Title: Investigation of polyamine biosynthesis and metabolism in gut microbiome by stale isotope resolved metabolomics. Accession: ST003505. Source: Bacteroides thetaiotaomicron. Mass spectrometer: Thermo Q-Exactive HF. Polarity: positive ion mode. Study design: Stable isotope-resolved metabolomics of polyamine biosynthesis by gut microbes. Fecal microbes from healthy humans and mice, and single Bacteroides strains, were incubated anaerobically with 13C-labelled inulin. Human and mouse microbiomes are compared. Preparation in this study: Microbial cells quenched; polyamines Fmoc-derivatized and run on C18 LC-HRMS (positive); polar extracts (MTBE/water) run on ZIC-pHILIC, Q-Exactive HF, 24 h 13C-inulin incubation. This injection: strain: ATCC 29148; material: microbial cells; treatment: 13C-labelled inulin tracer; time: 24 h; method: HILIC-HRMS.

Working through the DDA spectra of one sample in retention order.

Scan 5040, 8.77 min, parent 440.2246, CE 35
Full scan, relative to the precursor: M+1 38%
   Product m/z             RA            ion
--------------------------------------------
       440.225          100.0    precursor
        70.066           77.4       C4H8N+
       255.145           27.3 C11H19N4O3+ loss of C7H11N3O3
       175.119           13.0   C6H15N4O2+
       127.087           12.8    C6H11N2O+
       158.092           12.0   C6H12N3O2+
       112.087           11.8     C5H10N3+
       202.794           11.4
       304.865           10.1
       155.081           10.0   C7H11N2O2+
       110.071            8.7      C5H8N3+
       115.087            8.5    C5H11N2O+
       129.102            7.8    C6H13N2O+
       116.071            6.6    C5H10NO2+
       140.082            6.1    C6H10N3O+
        84.081            6.1      C5H10N+
       130.065            6.0       C9H8N+
        86.097            5.5      C5H12N+
Identity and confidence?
Likely formula C18H29N7O6 ([M+H]+, ion C18H30N7O6+).
Ranked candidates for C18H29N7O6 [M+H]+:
N=C(N)NCCCC(NC(=O)C1CCCN1C(=O)CNC(=O)C1CCC(=O)N1)C(=O)O (in silico): 0.11
other: 0.89

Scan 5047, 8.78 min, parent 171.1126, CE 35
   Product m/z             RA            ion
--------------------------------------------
       171.113          100.0    precursor
       125.107           46.0 C7H13N2+ loss of CH2O2
        89.071           12.1 C3H9N2O+ loss of C5H6O
        72.045            8.2 C3H6NO+ loss of C5H9NO
       154.086            3.6 C8H12NO2+ loss of NH3
       126.091            2.6 C7H12NO+ loss of CH3NO
       114.092            2.5 C6H12NO+ loss of C2H3NO
       126.055            2.2 C6H8NO2+ loss of C2H7N
        83.086            1.9 C6H11+ loss of C2H4N2O2
       142.086            1.5
        70.066            1.5
       130.050            1.4
        72.081            1.3
       151.026            1.2
       125.071            1.2
        65.078            1.2
       153.102            1.1
       108.081            1.1
What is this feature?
The ion is C8H15N2O2+.

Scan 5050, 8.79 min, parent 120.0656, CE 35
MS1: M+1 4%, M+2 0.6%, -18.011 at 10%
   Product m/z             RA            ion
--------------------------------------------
        74.061          100.0 C3H8NO+ loss of CH2O2
        56.050           45.6 C3H6N+ loss of CH2O2 + H2O
       102.055           30.1 C4H8NO2+ loss of H2O
       120.066            8.5    precursor
        84.045            3.9
        57.034            3.0
What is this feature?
The ion is C4H10NO3+. Likely class: Carboxylic acids and derivatives.

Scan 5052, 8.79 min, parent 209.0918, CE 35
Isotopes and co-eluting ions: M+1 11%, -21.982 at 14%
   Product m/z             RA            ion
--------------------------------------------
       123.055          100.0 C6H7N2O+ loss of C4H6O2
        87.045           67.8 C4H7O2+ loss of C6H6N2O
       209.092           58.3    precursor
       106.029            7.2 C6H4NO+ loss of C4H9NO2
        70.066            7.1 C4H8N+ loss of C6H5NO3
       175.119            6.0
       203.140            5.8
        84.081            4.7 C5H10N+ loss of C5H3NO3
       181.097            3.6
       124.059            2.9
       116.071            2.6
        74.007            2.4
        81.071            2.1
Identity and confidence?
The ion is C10H13N2O3+.

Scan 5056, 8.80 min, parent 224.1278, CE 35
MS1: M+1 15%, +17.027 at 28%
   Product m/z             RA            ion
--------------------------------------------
       224.128          100.0    precursor
       165.055           54.6 C9H9O3+ loss of C3H9N
        93.070           32.7 C7H9+ loss of C5H9NO3
       121.065           20.3 C8H9O+ loss of C4H9NO2
       206.103            9.9
        79.055            8.9 C6H7+ loss of C6H11NO3
        58.066            8.1 C3H8N+ loss of C9H10O3
       188.092            6.8
        84.081            5.1 C5H10N+ loss of C7H8O3
       119.049            4.0 C8H7O+ loss of C4H11NO2
        72.081            4.0 C4H10N+ loss of C8H8O3
        97.029            3.7 C5H5O2+ loss of C7H13NO
       149.023            3.7
       129.102            3.3
        60.082            3.2 C3H10N+ loss of C9H8O3
        74.061            2.6 C3H8NO+ loss of C9H10O2
        65.021            2.5
        91.055            2.4 C7H7+ loss of C5H11NO3
Which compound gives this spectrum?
The ion is C12H18NO3+.

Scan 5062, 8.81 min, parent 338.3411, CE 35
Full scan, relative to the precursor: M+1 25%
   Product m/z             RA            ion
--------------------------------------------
        83.086          100.0       C6H11+
        69.071           95.2        C5H9+
       338.341           90.9    precursor
        97.102           89.4       C7H13+
        57.071           68.6        C4H9+
        95.086           61.7       C7H11+
        81.070           52.5        C6H9+
       303.305           50.0 C22H39+ loss of H2O + NH3
       135.117           49.0      C10H15+
       321.315           44.6
       149.133           44.1 C11H17+ loss of C11H27NO
       121.101           43.8       C9H13+
       111.117           42.2       C8H15+
       109.102           40.9       C8H13+
        71.086           40.7       C5H11+
       114.092           37.7     C6H12NO+
        55.055           35.1        C4H7+
       100.076           34.5     C5H10NO+
What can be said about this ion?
The ion is C22H44NO+.

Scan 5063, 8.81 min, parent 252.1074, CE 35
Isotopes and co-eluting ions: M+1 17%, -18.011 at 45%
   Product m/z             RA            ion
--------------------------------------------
       216.087          100.0 C9H14NO5+ loss of 2 H2O
       234.097           95.1 C9H16NO6+ loss of H2O
       188.092           44.8 C8H14NO4+ loss of CH2O2 + H2O
       102.055           25.5 C4H8NO2+ loss of C5H10O5
        90.055           24.1 C3H8NO2+ loss of C6H10O5
       170.081           17.6 C8H12NO3+ loss of CH6O4
        97.029           15.3 C5H5O2+ loss of C4H13NO5
       143.058           13.7
       127.039            7.8 C6H7O3+ loss of C3H11NO4
       168.066            6.9 C8H10NO3+ loss of CH8O4
       206.102            6.0 C8H16NO5+ loss of CH2O2
       112.040            5.9 C5H6NO2+ loss of C4H12O5
       161.068            5.9
        74.061            5.6 C3H8NO+ loss of C6H10O6
        70.066            4.3 C4H8N+ loss of C5H10O7
        56.050            4.0 C3H6N+ loss of C6H12O7
       122.060            4.0
       235.101            3.9
Which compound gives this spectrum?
Likely formula C9H17NO7 ([M+H]+, ion C9H18NO7+). Likely class: Carboxylic acids and derivatives.
Ranked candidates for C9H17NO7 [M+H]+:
N-(1-Deoxy-1-fructosyl)alanine, CC(NCC1(O)OC(CO)C(O)C1O)C(=O)O: 0.17
N-(1-deoxy-fructopyranos-1-yl)-alanine betaine, CC(NCC1(O)OCC(O)C(O)C1O)C(=O)O: 0.11
CC(NCC(=O)C(O)C(O)C(O)CO)C(=O)O: 0.06
CC(NC(C=O)C(O)C(O)C(O)CO)C(=O)O: 0.04
CC(NC1(CO)OCC(O)C(O)C1O)C(=O)O: 0.04
other: 0.58

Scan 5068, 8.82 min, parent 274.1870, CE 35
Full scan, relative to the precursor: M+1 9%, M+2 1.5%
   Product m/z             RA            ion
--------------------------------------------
       274.187          100.0    precursor
       175.119           59.7 C6H15N4O2+ loss of C5H9NO
        70.066           59.6       C4H8N+
       257.161           29.0 C11H21N4O3+ loss of NH3
       215.139           14.9 C10H19N2O3+ loss of CH5N3
        60.056           14.8
       112.087           12.7 C5H10N3+ loss of C6H14N2O3
       214.155            8.5 C10H20N3O2+ loss of CH4N2O
       158.092            6.9 C6H12N3O2+ loss of C5H12N2O
       157.108            4.6 C6H13N4O+ loss of C5H11NO2
       211.155            4.3 C10H19N4O+ loss of CH5NO2
       116.071            4.2 C5H10NO2+ loss of C6H14N4O
       194.129            4.0 C10H16N3O+ loss of CH8N2O2
       240.134            4.0
       198.112            4.0
        72.081            3.8      C4H10N+
       115.087            3.1 C5H11N2O+ loss of C6H13N3O2
        98.061            2.7 C5H8NO+ loss of C6H16N4O2
Annotation?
Likely formula C11H23N5O3 ([M+H]+, ion C11H24N5O3+). Likely class: Carboxylic acids and derivatives.
Ranked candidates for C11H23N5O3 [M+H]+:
Arg-Val, CC(C)C(NC(=O)C(N)CCCNC(=N)N)C(=O)O: 0.20
other: 0.80

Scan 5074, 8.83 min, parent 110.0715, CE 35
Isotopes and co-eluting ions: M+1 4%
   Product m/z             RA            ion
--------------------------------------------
       110.072          100.0    precursor
        83.061           61.6 C4H7N2+ loss of HCN
        93.045           34.0 C5H5N2+ loss of NH3
        82.053           14.4
        56.050            4.3 C3H6N+ loss of C2H2N2
        81.045            4.2 C4H5N2+ loss of CH3N
        82.049            2.0
Annotation?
The ion is C5H8N3+. Possibly formed in the source.

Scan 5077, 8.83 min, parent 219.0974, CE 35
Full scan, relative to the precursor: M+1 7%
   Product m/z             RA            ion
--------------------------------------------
       129.102          100.0 C6H13N2O+ loss of C2H2O4
        90.055           94.0 C3H8NO2+ loss of C5H7NO3
        84.081           88.1 C5H10N+ loss of C3H5NO5
        84.045           85.4 C4H6NO+ loss of C4H9NO4
       130.050           58.9 C5H8NO3+ loss of C3H7NO2
       156.065           57.6 C7H10NO3+ loss of CH5NO2
       130.086           41.8 C6H12NO2+ loss of C2H3NO3
       202.071           38.8 C8H12NO5+ loss of NH3
       147.113           35.1 C6H15N2O2+ loss of C2O3
       219.097           22.4    precursor
       156.102           11.6
       148.060            9.8 C5H10NO4+ loss of C3H5NO
       128.071            8.1 C6H10NO2+ loss of C2H5NO3
       102.055            7.5 C4H8NO2+ loss of C4H7NO3
       201.087            6.6 C8H13N2O4+ loss of H2O
       202.107            6.4
       201.123            6.4
       175.119            4.3
Identity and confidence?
Likely formula C8H14N2O5 ([M+H]+, ion C8H15N2O5+).
Ranked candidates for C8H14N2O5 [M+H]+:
CC(NC(=O)CCC(N)C(=O)O)C(=O)O: 0.11
other: 0.89

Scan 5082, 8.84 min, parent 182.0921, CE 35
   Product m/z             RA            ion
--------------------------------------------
        95.061          100.0 C5H7N2+ loss of C3H5NO2
       138.103           65.4 C7H12N3+ loss of CO2
       136.076           36.0
       165.055           15.4
       123.044           13.0 C7H7O2+ loss of CH5N3
       154.050            6.7
       119.049            6.2
       182.092            6.1    precursor
       166.098            5.1
        84.081            4.7 C5H10N+ loss of C3H2N2O2
       110.072            4.4 C5H8N3+ loss of C3H4O2
        85.107            3.6
        65.051            3.6
       121.076            3.6
        58.086            3.4
       147.043            3.4
        58.027            3.0
        78.056            3.0
Identity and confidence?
The ion is C8H12N3O2+.

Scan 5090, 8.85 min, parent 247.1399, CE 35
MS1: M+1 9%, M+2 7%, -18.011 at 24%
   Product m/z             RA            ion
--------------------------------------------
        84.081          100.0 C5H10N+ loss of C4H9N3O4
       247.140           81.9    precursor
       188.092           41.2 C8H14NO4+ loss of CH5N3
       175.119           39.5 C6H15N4O2+ loss of C3H4O2
       129.102           19.5 C6H13N2O+ loss of C3H6N2O3
       229.155           16.9
       147.113           16.0 C6H15N2O2+ loss of C3H4N2O2
       116.071           13.7 C5H10NO2+ loss of C4H9N3O2
       187.108           12.1 C8H15N2O3+ loss of CH4N2O
        70.066           10.2 C4H8N+ loss of C5H11N3O4
       115.087            8.1 C5H11N2O+ loss of C4H8N2O3
       130.086            6.7 C6H12NO2+ loss of C3H7N3O2
        85.085            6.6
       158.092            5.3 C6H12N3O2+ loss of C3H7NO2
       112.087            5.2 C5H10N3+ loss of C4H9NO4
       142.086            4.9 C7H12NO2+ loss of C2H7N3O2
       230.113            3.6
       113.071            3.4
What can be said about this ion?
Likely formula C9H18N4O4 ([M+H]+, ion C9H19N4O4+).
Ranked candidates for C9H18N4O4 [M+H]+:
CC(O)C(=O)NC(CCCNC(=N)N)C(=O)O (in silico): 0.15
other: 0.85

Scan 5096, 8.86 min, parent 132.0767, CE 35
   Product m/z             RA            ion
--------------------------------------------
        86.061          100.0
        90.055           62.5 C3H8NO2+ loss of CH2N2
       132.077           45.8    precursor
        68.050           23.4
        86.097           10.1
       114.055            3.4
        87.056            3.0 C3H7N2O+ loss of CH3NO
Which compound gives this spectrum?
C4H9N3O2, seen as [M+H]+. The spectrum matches Creatine, CN(CC(=O)O)C(=N)N (MSI level 2).

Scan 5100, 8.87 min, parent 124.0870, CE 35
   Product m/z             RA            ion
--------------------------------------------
       124.087          100.0    precursor
        95.061           67.8 C5H7N2+ loss of CH3N
       107.061           33.4 C6H7N2+ loss of NH3
       109.064           15.1     C5H7N3+•
        97.076           13.9 C5H9N2+ loss of HCN
        83.061            5.5 C4H7N2+ loss of C2H3N
        80.050            4.7 C5H6N+ loss of CH4N2
       108.056            3.3 C5H6N3+ loss of CH4
       106.040            2.8
        96.056            2.5
        84.081            2.5
        81.045            2.3
        98.985            2.0
        62.995            2.0
        65.073            1.8
        58.074            1.8
What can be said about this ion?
The ion is C6H10N3+. Possibly formed in the source.

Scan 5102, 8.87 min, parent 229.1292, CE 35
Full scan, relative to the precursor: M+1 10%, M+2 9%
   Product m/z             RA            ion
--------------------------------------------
       114.066          100.0 C4H8N3O+ loss of C5H9NO2
        70.066           54.8 C4H8N+ loss of C5H9N3O3
       229.129           43.4    precursor
       116.071           37.5 C5H10NO2+ loss of C4H7N3O
       127.033           15.4
        84.081            9.5
       186.106            9.2
       166.098            8.7 C8H12N3O+ loss of CH5NO2
       184.108            5.3 C8H14N3O2+ loss of CH3NO
        86.072            5.0 C3H8N3+ loss of C6H9NO3
        60.081            4.6
       115.070            2.6
       212.103            2.4 C9H14N3O3+ loss of NH3
Best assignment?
Tentative: N(delta)-(5-Methyl-4-oxo-2-imidazolin-2-yl)ornithine (C9H16N4O3, [M+H]+), CC1N=C(NCCCC(N)C(=O)O)NC1=O, or a close isomer. Alternative with the same formula: Cc1[nH]c(NCCCC(N)C(=O)O)nc1O.

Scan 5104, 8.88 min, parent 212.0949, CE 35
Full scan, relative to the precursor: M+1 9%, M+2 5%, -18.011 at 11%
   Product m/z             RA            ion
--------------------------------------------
       212.095          100.0    precursor
       123.011            7.1 C3H7O3S+ loss of C4H11NO
        90.092            7.1 C4H12NO+ loss of C3H6O3S
       168.069            3.9 C5H14NO3S+ loss of C2H4O
        72.081            3.4 C4H10N+ loss of C3H8O4S
       120.011            1.9
        73.029            0.9 C3H5O2+ loss of C4H13NO2S
        74.007            0.6 C2H4NS+ loss of C5H14O4
       194.978            0.6
        53.024            0.6
What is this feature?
The ion is C7H18NO4S+.

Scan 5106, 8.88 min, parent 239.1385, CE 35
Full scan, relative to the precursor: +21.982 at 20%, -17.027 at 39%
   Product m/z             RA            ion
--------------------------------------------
       193.134          100.0 C11H17N2O+ loss of CH2O2
       239.139           61.1    precursor
       114.103           24.4
       212.128           16.0 C11H18NO3+ loss of HCN
       165.139           15.6 C10H17N2+ loss of C2H2O3
       221.128           15.6 C12H17N2O2+ loss of H2O
        84.081           13.1 C5H10N+ loss of C7H9NO3
        56.050           11.2 C3H6N+ loss of C9H13NO3
       110.060           10.7 C6H8NO+ loss of C6H11NO2
       176.107           10.5 C11H14NO+ loss of CH5NO2
        70.066            8.7 C4H8N+ loss of C8H11NO3
        74.061            7.8 C3H8NO+ loss of C9H11NO2
       164.107            7.7 C10H14NO+ loss of C2H5NO2
       170.060            7.2
       166.123            6.4 C10H16NO+ loss of C2H3NO2
        74.007            6.4
       130.086            6.1 C6H12NO2+ loss of C6H7NO
        72.081            6.0 C4H10N+ loss of C8H9NO3
Annotation?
The ion is C12H19N2O3+. Likely class: Carboxylic acids and derivatives.

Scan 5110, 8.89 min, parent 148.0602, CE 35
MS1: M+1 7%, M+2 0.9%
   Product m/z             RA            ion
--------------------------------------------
        84.045          100.0 C4H6NO+ loss of CH2O2 + H2O
       102.055           33.7 C4H8NO2+ loss of CH2O2
       130.050           29.2 C5H8NO3+ loss of H2O
       148.060            6.6    precursor
        85.029            2.4 C4H5O2+ loss of CH5NO2
Best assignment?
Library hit: glutamic acid; C5H9NO4; [M+H]+; NC(CCC(=O)O)C(=O)O.

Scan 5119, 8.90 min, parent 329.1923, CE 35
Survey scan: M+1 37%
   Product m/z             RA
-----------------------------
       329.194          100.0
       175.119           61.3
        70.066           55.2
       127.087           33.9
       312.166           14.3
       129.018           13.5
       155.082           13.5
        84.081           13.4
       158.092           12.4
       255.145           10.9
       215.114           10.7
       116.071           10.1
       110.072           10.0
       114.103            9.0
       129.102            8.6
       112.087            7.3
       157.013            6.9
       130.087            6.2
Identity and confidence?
Unknown.

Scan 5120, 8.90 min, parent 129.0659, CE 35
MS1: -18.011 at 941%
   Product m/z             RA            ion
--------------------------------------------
        84.045          100.0 C4H6NO+ loss of CH3NO
        83.061           86.5 C4H7N2+ loss of CH2O2
       111.056           64.8 C5H7N2O+ loss of H2O
       129.066           39.4    precursor
        88.113           20.8
        57.071           12.4 C4H9+ loss of CN2O2
        74.097           11.2
        86.061            9.8 C4H8NO+ loss of HNCO
        84.081            5.4
        82.066            4.9
        70.066            2.8
        54.016            2.7
        65.094            2.5
        55.972            2.4
        56.050            2.4
        65.061            2.3
What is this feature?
The ion is C5H9N2O2+.
Ranked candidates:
Glutamine, NC(=O)CCC(N)C(=O)O as [M+H-H2O]+: 0.30
2-Amino-4-cyanobutanoic acid, N#CCCC(N)C(=O)O as [M+H]+: 0.05
pyroglutamine, NC1CCC(=O)NC1=O as [M+H]+: 0.04
other: 0.61

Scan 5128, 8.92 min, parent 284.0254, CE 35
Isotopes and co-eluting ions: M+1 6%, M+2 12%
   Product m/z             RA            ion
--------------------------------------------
       192.032          100.0 C6H10NO4S+ loss of C2H4O2S
        74.007           24.7      C2H4NS+
       146.027           23.1 C5H8NO2S+ loss of C3H6O4S
       120.012           12.7 C3H6NO2S+ loss of C5H8O4S
       238.020           11.2 C7H12NO4S2+ loss of CH2O2
       165.999            7.4 C4H8NO2S2+ loss of C4H6O4
       212.005            4.7 C5H10NO4S2+ loss of C3H4O2
       120.996            4.1 C3H5O3S+ loss of C5H9NO3S
        73.029            4.1      C3H5O2+
        74.024            3.5
       194.978            3.4
       220.010            2.8
       193.036            2.7
        84.045            2.4
       110.072            2.3
       151.983            2.3
       202.170            2.3
What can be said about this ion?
Likely formula C8H13NO6S2 ([M+H]+, ion C8H14NO6S2+).
Ranked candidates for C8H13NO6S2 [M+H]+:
CC(O)C(=O)NC(CSSCC(=O)O)C(=O)O (in silico): 0.12
other: 0.88

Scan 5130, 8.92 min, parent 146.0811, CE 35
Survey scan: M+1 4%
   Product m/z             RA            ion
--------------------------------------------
       128.071          100.0 C6H10NO2+ loss of H2O
        81.034           96.5 C5H5O+ loss of CH7NO2
       111.044           85.8 C6H7O2+ loss of H2O + NH3
       110.060           76.0 C6H8NO+ loss of 2 H2O
       146.081           66.6    precursor
        82.066           56.6 C5H8N+ loss of CH2O2 + H2O
        83.050           54.9 C5H7O+ loss of CH5NO2
       129.055           38.8 C6H9O3+ loss of NH3
       102.055           34.4 C4H8NO2+ loss of C2H4O
       100.076           32.5 C5H10NO+ loss of CH2O2
        80.050           25.5 C5H6N+ loss of CH6O3
        84.045           22.3 C4H6NO+ loss of C2H6O2
        72.045           21.4 C3H6NO+ loss of C3H6O2
        86.061           17.8 C4H8NO+ loss of C2H4O2
        56.050           16.0 C3H6N+ loss of C3H6O3
        85.029           15.9 C4H5O2+ loss of C2H7NO
        87.045           13.7 C4H7O2+ loss of C2H5NO
        74.061           13.0 C3H8NO+ loss of C3H4O2
Best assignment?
The ion is C6H12NO3+.

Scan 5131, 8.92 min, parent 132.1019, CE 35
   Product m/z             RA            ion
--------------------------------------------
        90.055          100.0 C3H8NO2+ loss of C3H6
        86.061           94.8 C4H8NO+ loss of C2H6O
        68.050           24.9 C4H6N+ loss of C2H8O2
        86.097            6.6 C5H12N+ loss of CH2O2
        87.056            4.4
       114.066            3.2
       114.055            2.7
       115.051            2.1
Best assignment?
Likely formula C6H13NO2 ([M+H]+, ion C6H14NO2+).

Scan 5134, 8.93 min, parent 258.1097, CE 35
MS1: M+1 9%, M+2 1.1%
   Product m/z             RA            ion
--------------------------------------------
       104.107          100.0 C5H14NO+ loss of C3H7O5P
       258.110           18.6    precursor
       184.073           13.7 C5H15NO4P+ loss of C3H6O2
       125.000           13.7 C2H6O4P+ loss of C6H15NO2
        86.097            6.5 C5H12N+ loss of C3H9O6P
        60.081            2.1 C3H10N+ loss of C5H11O6P
Identity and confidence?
C8H20NO6P, seen as [M+H]+. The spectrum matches Glycero-3-phosphocholine, C[N+](C)(C)CCOP(=O)([O-])OCC(O)CO (MSI level 2).

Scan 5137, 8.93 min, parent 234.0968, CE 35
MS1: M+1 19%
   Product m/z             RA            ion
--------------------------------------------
       216.087          100.0 C9H14NO5+ loss of H2O
        70.066           77.4 C4H8N+ loss of C5H8O6
       188.092           49.7 C8H14NO4+ loss of CH2O2
       128.071           48.2 C6H10NO2+ loss of C3H6O4
       110.072           37.4
       170.081           34.3 C8H12NO3+ loss of CH2O2 + H2O
       234.097           31.5    precursor
       112.087           24.5
       102.055           24.0 C4H8NO2+ loss of C5H8O4
        97.029           23.3 C5H5O2+ loss of C4H11NO4
       143.058           22.5
        60.045           17.7 C2H6NO+ loss of C7H10O5
       101.060           16.8 C5H9O2+ loss of C4H7NO4
        90.055           15.4 C3H8NO2+ loss of C6H8O4
       112.040           15.3 C5H6NO2+ loss of C4H10O4
       192.087           13.8 C7H14NO5+ loss of C2H2O
        74.061           13.4 C3H8NO+ loss of C6H8O5
       146.081           10.5 C6H12NO3+ loss of C3H4O3
Identity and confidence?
The ion is C9H16NO6+. This ion alone may not settle the call.

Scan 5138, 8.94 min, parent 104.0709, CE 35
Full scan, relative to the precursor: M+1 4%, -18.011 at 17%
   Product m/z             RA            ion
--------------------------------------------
        87.045          100.0 C4H7O2+ loss of NH3
        86.061           35.9 C4H8NO+ loss of H2O
       104.071           24.8    precursor
        69.034           23.7 C4H5O+ loss of H2O + NH3
        60.082           18.4 C3H10N+ loss of CO2
        57.034           11.3 C3H5O+ loss of CH5NO
        75.100            8.6
        58.066            7.8 C3H8N+ loss of CH2O2
        53.940            4.3
        57.994            4.1
        64.981            3.9
        74.097            3.9
        58.005            3.7
        55.912            3.3
What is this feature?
Likely formula C4H9NO2 ([M+H]+, ion C4H10NO2+).
Ranked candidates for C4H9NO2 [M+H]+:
gamma-Aminobutyric acid, NCCCC(=O)O: 0.40
other: 0.60

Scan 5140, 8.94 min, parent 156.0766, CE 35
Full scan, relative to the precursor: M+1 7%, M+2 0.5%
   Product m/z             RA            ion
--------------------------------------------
       110.072          100.0 C5H8N3+ loss of CH2O2
       156.077           24.4    precursor
        95.061            6.1 C5H7N2+ loss of CH3NO2
        83.061            3.2
       111.075            2.3
Annotation?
The ion is C6H10N3O2+. Likely class: Carboxylic acids and derivatives.

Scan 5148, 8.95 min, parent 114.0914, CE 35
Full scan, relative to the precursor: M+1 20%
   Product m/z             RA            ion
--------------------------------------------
       114.092          100.0    precursor
        79.055            8.0 C6H7+ loss of H2O + NH3
        96.081            7.4 C6H10N+ loss of H2O
        68.050            6.9 C4H6N+ loss of C2H6O
        70.066            3.4
        69.071            2.7 C5H9+ loss of CH3NO
        97.065            1.6 C6H9O+ loss of NH3
Which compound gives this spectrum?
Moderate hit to Caprolactam, O=C1CCCCCN1; C6H11NO as [M+H]+. The formula is firmer than the structure. Ambiguous: Cyclohexanone oxime (ON=C1CCCCC1) fits too.

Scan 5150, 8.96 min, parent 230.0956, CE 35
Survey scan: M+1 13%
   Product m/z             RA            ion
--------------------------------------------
       127.033          100.0 C5H7N2S+ loss of C4H9NO2
       114.066           54.9
       186.106           50.4 C8H16N3S+ loss of CO2
        70.066           32.8
       116.071           20.7
        60.082           18.5 C3H10N+ loss of C6H6N2O2S
       230.096           16.7    precursor
       166.098            5.6
       126.091            4.7
       115.070            4.2
       184.108            3.4
       100.022            3.1 C4H6NS+ loss of C5H10N2O2
        86.006            2.4 C3H4NS+ loss of C6H12N2O2
        86.072            2.2
        84.081            2.2
        71.069            2.0
Which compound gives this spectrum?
Tentative: Ergothioneine (C9H15N3O2S, [M+H]+), C[N+](C)(C)C(Cc1c[nH]c(=S)[nH]1)C(=O)[O-], or a close isomer.
